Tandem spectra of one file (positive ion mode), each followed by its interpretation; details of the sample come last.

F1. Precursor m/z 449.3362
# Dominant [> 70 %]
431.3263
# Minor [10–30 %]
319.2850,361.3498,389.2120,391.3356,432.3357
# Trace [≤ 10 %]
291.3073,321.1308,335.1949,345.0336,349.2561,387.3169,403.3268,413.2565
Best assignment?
Composition C26H45N2O4+; not identified further. RT 700 s.
Fragment ions: m/z 335.1949 C18H27N2O4+ (C8H18 lost); m/z 431.3263 C26H43N2O3+ (H2O lost)

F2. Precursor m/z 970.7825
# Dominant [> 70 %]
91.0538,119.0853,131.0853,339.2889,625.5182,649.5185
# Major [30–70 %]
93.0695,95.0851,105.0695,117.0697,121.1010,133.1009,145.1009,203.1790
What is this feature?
[M+NH4]+ of TG 60:11, C63H100O6 (rule-based lipid annotation). RT 1612 s.
Fragment ions: m/z 91.0538 C7H7+; m/z 93.0695 C7H9+; m/z 95.0851 C7H11+; m/z 105.0695 C8H9+; m/z 117.0697 C9H9+; m/z 119.0853 C9H11+; m/z 121.1010 C9H13+; m/z 131.0853 C10H11+; m/z 133.1009 C10H13+; m/z 145.1009 C11H13+; m/z 203.1790 C15H23+; m/z 339.2889 C21H39O3+; m/z 625.5182 C41H69O4+; m/z 649.5185 C43H69O4+

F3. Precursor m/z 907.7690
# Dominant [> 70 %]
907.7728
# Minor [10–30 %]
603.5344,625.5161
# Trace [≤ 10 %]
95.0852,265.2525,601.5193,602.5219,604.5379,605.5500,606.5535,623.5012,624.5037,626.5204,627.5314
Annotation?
C57H104NaO6+; most likely C57H104O6 as [M+Na]+. No structure assigned. Likely class: Glycerolipids. RT 1700 s.
Fragment ions: m/z 95.0852 C7H11+; m/z 265.2525 C18H33O+; m/z 601.5193 C39H69O4+; m/z 603.5344 C39H71O4+; m/z 605.5500 C39H73O4+; m/z 623.5012 C39H68NaO4+; m/z 907.7728 C57H104NaO6+ (precursor)

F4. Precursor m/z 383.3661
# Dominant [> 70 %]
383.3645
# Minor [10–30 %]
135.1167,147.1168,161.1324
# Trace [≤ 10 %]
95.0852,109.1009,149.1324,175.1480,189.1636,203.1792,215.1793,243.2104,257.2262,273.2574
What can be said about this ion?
Tentative composition C28H47+. Likely class: Steroids and steroid derivatives. RT 1735 s.
Fragment ions: m/z 95.0852 C7H11+; m/z 109.1009 C8H13+; m/z 135.1167 C10H15+; m/z 147.1168 C11H15+; m/z 149.1324 C11H17+; m/z 161.1324 C12H17+; m/z 175.1480 C13H19+; m/z 189.1636 C14H21+ (C14H26 lost); m/z 203.1792 C15H23+ (C13H24 lost); m/z 215.1793 C16H23+ (C12H24 lost); m/z 243.2104 C18H27+ (C10H20 lost); m/z 257.2262 C19H29+ (C9H18 lost); m/z 273.2574 C20H33+ (C8H14 lost); m/z 383.3645 C28H47+ (precursor)

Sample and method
Organism: Homo sapiens
Mass spectrometer: LTQ Velos ETD
Method: LC-MS/MS lipidomics positive mode
Clinical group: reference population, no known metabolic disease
Material: blood plasma
Title: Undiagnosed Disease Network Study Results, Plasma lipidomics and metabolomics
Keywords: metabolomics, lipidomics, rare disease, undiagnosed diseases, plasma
